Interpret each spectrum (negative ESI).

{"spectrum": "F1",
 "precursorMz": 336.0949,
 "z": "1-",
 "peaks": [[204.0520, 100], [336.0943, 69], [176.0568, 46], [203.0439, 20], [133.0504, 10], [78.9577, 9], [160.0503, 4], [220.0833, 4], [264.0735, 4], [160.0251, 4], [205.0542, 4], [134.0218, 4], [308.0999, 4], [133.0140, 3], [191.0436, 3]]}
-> Ion C13H14N5O6-, likely [M-H]- of C13H15N5O6; structure open. Likely class: Purine nucleosides. Confidence 0.97. Elutes at 5.2 min. CE 40.

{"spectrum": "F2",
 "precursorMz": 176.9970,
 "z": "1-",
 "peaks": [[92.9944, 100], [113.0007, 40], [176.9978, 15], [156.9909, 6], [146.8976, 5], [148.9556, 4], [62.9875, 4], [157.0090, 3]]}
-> The ion is C4H2F5O2-. Confidence 0.99. Elutes at 5.2 min. CE 40.

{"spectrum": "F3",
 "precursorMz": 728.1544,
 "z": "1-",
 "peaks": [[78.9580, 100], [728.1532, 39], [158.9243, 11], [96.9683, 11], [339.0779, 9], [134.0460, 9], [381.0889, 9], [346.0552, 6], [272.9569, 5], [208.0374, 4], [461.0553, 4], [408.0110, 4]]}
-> Ion C23H36N7O14P2S-, likely [M-H]- of C23H37N7O14P2S; structure open. Likely class: Fatty Acyls. Confidence 0.97. Elutes at 5.2 min. CE 40.
Ranked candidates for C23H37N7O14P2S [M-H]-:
- 3'-dephospho-acetyl-coenzyme A, CC(=O)SCCNC(=O)CCNC(=O)C(O)C(C)(C)COP(=O)(O)OP(=O)(O)OCC1OC(n2cnc3c(N)ncnc32)C(O)C1O 0.43
- not listed 0.57

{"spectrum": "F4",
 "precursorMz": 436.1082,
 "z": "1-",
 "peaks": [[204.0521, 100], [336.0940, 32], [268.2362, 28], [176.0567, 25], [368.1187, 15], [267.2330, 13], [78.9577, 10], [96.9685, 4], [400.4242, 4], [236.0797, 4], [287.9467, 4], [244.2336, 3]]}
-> Ion C15H19N5NaO9-, likely [M-H+HCOONa]- of C14H19N5O7; structure open. Likely class: Purine nucleosides. Another ion of the same compound would help confirm this. Confidence 0.90. Elutes at 5.2 min. CE 40.

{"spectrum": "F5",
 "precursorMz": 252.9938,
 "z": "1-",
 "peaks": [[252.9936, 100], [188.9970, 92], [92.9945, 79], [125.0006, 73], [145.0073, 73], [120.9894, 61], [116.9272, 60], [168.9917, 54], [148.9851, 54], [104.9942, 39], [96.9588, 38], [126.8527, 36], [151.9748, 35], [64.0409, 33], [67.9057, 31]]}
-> The ion is C6H3F6O4-. Confidence 0.99. Elutes at 5.2 min. CE 40.

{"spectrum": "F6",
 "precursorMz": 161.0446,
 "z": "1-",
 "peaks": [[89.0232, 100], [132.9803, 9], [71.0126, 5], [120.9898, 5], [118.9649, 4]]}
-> The ion is C6H9O5-. Confidence 0.91. Elutes at 5.2 min. CE 40.

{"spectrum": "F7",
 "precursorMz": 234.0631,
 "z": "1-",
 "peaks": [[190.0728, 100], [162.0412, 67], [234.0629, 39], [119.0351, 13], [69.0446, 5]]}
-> Ion C9H8N5O3-, likely [M-H]- of C9H9N5O3; structure open. Likely class: Pteridines and derivatives. Confidence 0.99. Elutes at 5.2 min. CE 40.

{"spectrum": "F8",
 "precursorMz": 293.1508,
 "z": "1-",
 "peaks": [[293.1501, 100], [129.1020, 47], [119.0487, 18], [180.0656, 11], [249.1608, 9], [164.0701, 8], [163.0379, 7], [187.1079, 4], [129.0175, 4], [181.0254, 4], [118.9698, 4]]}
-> The ion is C15H21N2O4-. Likely class: Carboxylic acids and derivatives. Confidence 1.00. Elutes at 5.2 min. CE 40.

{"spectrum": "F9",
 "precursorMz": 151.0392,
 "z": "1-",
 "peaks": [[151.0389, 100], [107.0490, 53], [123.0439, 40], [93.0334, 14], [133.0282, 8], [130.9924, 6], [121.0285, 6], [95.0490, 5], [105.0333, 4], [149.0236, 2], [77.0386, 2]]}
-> The ion is C8H7O3-. Confidence 1.00. Elutes at 5.2 min. CE 40.

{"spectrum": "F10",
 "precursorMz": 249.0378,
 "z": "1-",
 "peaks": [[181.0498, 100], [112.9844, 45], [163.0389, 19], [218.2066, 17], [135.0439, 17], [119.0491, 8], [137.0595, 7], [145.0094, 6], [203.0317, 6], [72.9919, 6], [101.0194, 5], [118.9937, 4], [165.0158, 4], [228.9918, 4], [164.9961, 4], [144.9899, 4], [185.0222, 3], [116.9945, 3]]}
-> The ion is C10H10NaO6-. Another ion of the same compound would help confirm this. Confidence 0.97. Elutes at 5.3 min. CE 40.

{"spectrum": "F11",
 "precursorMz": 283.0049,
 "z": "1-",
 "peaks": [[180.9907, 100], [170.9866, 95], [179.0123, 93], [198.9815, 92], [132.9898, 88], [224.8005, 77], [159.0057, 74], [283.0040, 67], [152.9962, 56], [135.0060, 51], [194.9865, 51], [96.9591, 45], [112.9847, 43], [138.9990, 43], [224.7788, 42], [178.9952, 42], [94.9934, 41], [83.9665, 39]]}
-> The ion is C7H5F6O5-. Another ion of the same compound would help confirm this. Confidence 0.93. Elutes at 5.3 min. CE 40.

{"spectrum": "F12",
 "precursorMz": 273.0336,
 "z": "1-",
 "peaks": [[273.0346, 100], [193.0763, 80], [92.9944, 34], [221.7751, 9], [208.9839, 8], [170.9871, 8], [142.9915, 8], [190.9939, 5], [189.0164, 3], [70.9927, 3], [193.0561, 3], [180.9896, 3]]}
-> C13H10N2O3S, seen as [M-H]-; assigned to Ensulizole, O=S(=O)(O)c1ccc2nc(-c3ccccc3)[nH]c2c1. Likely class: Benzimidazoles. Confidence 1.00. Elutes at 5.3 min. CE 40.
Ranked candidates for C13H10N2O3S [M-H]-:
- Ensulizole, O=S(=O)(O)c1ccc2nc(-c3ccccc3)[nH]c2c1 1.00
- not listed 0.00

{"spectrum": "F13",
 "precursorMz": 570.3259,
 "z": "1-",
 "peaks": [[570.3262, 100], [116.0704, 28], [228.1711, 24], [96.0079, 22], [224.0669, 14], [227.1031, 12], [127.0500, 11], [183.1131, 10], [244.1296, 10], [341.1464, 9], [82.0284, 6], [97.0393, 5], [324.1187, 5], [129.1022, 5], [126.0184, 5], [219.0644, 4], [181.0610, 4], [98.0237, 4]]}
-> The ion is C25H44N7O8-. Likely class: Carboxylic acids and derivatives. Confidence 0.99. Elutes at 5.3 min. CE 40.

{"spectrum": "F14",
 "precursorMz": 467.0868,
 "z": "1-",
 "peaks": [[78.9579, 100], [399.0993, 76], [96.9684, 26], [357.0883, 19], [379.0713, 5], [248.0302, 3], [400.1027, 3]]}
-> Ion C14H25N2NaO10PS-, likely [M-H+HCOONa]- of C13H25N2O8PS; structure open. Likely class: Carboxylic acids and derivatives. Another ion of the same compound would help confirm this. Confidence 0.91. Elutes at 5.3 min. CE 40.

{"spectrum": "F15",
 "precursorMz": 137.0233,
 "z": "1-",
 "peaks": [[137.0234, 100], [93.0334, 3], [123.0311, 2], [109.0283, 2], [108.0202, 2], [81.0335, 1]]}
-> Ion C7H5O3-, likely [M-H]- of C7H6O3; structure open. Confidence 0.95. Elutes at 5.3 min. CE 40.
Ranked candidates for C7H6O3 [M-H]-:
- 3,4-Dihydroxybenzaldehyde, O=Cc1ccc(O)c(O)c1 0.13
- 2,5-Dihydroxybenzaldehyde, O=Cc1cc(O)ccc1O 0.13
- 2,3-Dihydroxybenzaldehyde, O=Cc1cccc(O)c1O 0.13
- not listed 0.61

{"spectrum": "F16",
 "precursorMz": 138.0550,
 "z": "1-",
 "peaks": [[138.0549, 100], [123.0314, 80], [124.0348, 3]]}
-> The ion is C7H8NO2-. Confidence 1.00. Elutes at 5.4 min. CE 40.

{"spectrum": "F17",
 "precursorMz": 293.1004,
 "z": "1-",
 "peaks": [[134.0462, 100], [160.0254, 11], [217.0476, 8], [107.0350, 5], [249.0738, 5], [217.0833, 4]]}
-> Ion C11H13N6O4-, likely [M-H]- of C11H14N6O4; structure open. Likely class: Carboxylic acids and derivatives. Confidence 0.96. Elutes at 5.4 min. CE 40.
Ranked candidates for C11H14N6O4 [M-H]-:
- COC(=O)C(NC(=O)Nc1ncnc2nc[nH]c12)C(C)O (in silico) 0.22
- not listed 0.78

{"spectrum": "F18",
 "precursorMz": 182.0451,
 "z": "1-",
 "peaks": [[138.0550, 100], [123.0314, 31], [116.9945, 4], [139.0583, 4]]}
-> Ion C8H8NO4-, likely [M-H]- of C8H9NO4; structure open. Confidence 0.99. Elutes at 5.4 min. CE 40.

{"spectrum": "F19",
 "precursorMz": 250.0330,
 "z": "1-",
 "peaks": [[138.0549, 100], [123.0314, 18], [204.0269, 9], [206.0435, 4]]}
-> The ion is C9H9NNaO6-. Another ion of the same compound would help confirm this. Confidence 0.96. Elutes at 5.4 min. CE 40.

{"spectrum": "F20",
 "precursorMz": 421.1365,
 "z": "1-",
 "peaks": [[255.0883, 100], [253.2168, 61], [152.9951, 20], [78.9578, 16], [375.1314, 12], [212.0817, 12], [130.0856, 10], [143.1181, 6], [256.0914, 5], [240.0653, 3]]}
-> The ion is C18H21N4O8-. Likely class: Pteridines and derivatives. Confidence 0.97. Elutes at 5.4 min. CE 40.

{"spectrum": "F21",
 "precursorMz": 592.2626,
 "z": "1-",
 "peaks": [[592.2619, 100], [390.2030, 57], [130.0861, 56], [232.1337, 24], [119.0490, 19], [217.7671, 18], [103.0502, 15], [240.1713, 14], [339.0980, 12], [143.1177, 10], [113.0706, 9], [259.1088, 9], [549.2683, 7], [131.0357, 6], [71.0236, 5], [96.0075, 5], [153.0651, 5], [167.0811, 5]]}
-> Ion C27H38N5O10-, likely [M-H]- of C27H39N5O10; structure open. Likely class: Polypeptides. Confidence 0.90. Elutes at 5.4 min. CE 40.

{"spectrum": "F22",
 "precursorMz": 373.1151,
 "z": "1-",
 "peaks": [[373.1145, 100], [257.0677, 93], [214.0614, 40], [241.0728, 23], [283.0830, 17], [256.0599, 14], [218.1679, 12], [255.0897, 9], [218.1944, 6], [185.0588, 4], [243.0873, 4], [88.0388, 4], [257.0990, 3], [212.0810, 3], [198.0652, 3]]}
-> Ion C17H17N4O6-, likely [M-H]- of C17H18N4O6; structure open. Confidence 0.90. Elutes at 5.4 min. CE 40.

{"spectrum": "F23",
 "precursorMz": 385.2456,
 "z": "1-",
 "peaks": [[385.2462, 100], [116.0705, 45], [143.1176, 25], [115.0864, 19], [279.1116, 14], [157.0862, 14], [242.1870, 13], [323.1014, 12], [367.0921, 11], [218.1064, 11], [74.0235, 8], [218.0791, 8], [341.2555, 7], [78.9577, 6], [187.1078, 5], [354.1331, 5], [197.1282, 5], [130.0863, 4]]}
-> Ion C18H33N4O5-, likely [M-H]- of C18H34N4O5; structure open. Likely class: Polypeptides. Confidence 0.99. Elutes at 5.4 min. CE 40.

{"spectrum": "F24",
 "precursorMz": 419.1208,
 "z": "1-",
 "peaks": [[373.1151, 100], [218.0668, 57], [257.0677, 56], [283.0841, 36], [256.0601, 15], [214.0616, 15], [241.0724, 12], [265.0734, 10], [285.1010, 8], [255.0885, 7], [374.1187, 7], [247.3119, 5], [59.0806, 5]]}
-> The ion is C18H19N4O8-. Another ion of the same compound would help confirm this. Confidence 0.90. Elutes at 5.4 min. CE 40.

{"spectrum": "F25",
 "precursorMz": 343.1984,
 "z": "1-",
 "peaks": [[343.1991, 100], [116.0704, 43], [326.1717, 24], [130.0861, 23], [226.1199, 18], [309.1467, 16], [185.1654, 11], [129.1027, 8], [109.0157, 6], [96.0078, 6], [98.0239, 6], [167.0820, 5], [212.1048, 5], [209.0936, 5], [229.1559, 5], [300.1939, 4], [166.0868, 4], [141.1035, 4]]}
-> Ion C15H27N4O5-, likely [M-H]- of C15H28N4O5; structure open. Confidence 0.99. Elutes at 5.5 min. CE 40.

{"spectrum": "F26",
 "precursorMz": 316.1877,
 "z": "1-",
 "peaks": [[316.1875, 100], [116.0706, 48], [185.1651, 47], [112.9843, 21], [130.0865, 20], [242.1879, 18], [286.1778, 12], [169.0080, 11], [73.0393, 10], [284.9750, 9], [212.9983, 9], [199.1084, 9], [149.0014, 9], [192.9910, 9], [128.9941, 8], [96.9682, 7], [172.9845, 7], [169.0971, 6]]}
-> Ion C14H26N3O5-, likely [M-H]- of C14H27N3O5; structure open. Confidence 0.99. Elutes at 5.5 min. CE 40.

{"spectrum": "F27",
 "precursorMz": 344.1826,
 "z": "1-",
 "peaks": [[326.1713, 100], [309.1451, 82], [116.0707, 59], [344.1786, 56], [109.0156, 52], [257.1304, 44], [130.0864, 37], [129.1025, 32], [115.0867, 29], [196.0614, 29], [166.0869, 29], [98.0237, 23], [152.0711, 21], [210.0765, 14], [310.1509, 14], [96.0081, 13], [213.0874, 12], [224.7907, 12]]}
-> Ion C15H26N3O6-, likely [M-H]- of C15H27N3O6; structure open. Confidence 0.98. Elutes at 5.5 min. CE 40.

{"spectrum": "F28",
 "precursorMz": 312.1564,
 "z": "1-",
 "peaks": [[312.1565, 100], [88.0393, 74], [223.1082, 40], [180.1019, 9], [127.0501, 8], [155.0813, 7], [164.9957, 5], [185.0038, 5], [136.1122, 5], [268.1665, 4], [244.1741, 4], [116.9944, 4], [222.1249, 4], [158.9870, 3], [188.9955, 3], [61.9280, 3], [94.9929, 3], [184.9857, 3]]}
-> The ion is C14H22N3O5-. Confidence 0.99. Elutes at 5.5 min. CE 40.

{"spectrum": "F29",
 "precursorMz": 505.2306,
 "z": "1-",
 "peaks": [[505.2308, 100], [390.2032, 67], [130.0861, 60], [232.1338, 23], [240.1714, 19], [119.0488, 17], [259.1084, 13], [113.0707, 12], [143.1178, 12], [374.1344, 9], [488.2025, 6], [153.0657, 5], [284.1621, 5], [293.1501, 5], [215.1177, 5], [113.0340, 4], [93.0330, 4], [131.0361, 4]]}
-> Ion C24H33N4O8-, likely [M-H]- of C24H34N4O8; structure open. Confidence 0.97. Elutes at 5.5 min. CE 40.

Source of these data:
Sample origin: Edwardsiella tarda
Acquired on: Agilent 6470A
This injection: time: 5 h; material: Bacterial cells; medium: M9 minimal medium; treatment: exogenous L-arginine; strain: ATCC 15947; chromatography: Normal phase; Agilent ZORBAX Eclipse Plus C18 (100 x 2.1 mm, 3.5 µm)
Study: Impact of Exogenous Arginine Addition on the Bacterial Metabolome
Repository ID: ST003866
